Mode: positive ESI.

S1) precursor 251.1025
dominant (> 33 %): 251.1032 [C12H15N2O4+ precursor]. intermediate (8–33 %): 161.1076 [C10H13N2+ (loss of C2H2O4)]	233.0927 [C12H13N2O3+ (loss of H2O)]. minor (≤ 8 %): 128.0711 [C6H10NO2+]	146.0602 [C9H8NO+]	146.0813 [C6H12NO3+]	156.0654 [C7H10NO3+ (loss of C5H5NO)]	159.0829	174.0763 [C7H12NO4+ (loss of C5H3N)]	188.0919	189.1026 [C11H13N2O+ (loss of CH2O3)]	207.1124 [C11H15N2O2+ (loss of CO2)]	219.1109	233.1285.
Interpretation: The ion is C12H15N2O4+. Estimated probability 0.99. Eluted at 1.5 min.

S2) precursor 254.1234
dominant (> 33 %): 127.0392 [C6H7O3+]. intermediate (8–33 %): 155.0338 [C7H7O4+ (loss of C2H13NO3)]	169.0495 [C8H9O4+ (loss of CH11NO3)]. minor (≤ 8 %): 85.0291 [C4H5O2+]	87.0446 [C4H7O2+]	95.0132 [C5H3O2+]	97.0289	99.0446	109.0287	111.0443 [C6H7O2+]	173.0444 [C7H9O5+ (loss of C2H11NO2)]	187.0600 [C8H11O5+ (loss of CH9NO2)]	205.0709 [C8H13O6+ (loss of CH7NO)]	236.1633.
Interpretation: C9H20NO7+; most likely C9H16O7 as [M+NH4]+. No structure assigned. Estimated probability 0.97. Eluted at 1.5 min.

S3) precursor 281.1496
dominant (> 33 %): 281.1512 [C14H21N2O4+ precursor]. intermediate (8–33 %): 139.0389 [C7H7O3+]	245.1287 [C14H17N2O2+ (loss of 2 H2O)]	263.1038	263.1397 [C14H19N2O3+ (loss of H2O)]. minor (≤ 8 %): 97.0291 [C5H5O2+]	99.0447 [C5H7O2+]	111.0443 [C6H7O2+]	127.0392 [C6H7O3+]	171.0656 [C8H11O4+]	199.0600	217.0703	235.1082 [C12H15N2O3+ (loss of C2H6O)]	264.1252.
Interpretation: The ion is C14H21N2O4+. Estimated probability 0.91. Eluted at 1.6 min.

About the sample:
Source given for the study: environmental samples
Instrument: Q Exactive
Study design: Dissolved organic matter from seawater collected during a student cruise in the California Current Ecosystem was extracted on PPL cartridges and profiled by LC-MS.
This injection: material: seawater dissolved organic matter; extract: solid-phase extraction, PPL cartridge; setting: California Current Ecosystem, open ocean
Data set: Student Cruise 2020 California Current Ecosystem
Tags: DOM, Ocean, CCE
Repository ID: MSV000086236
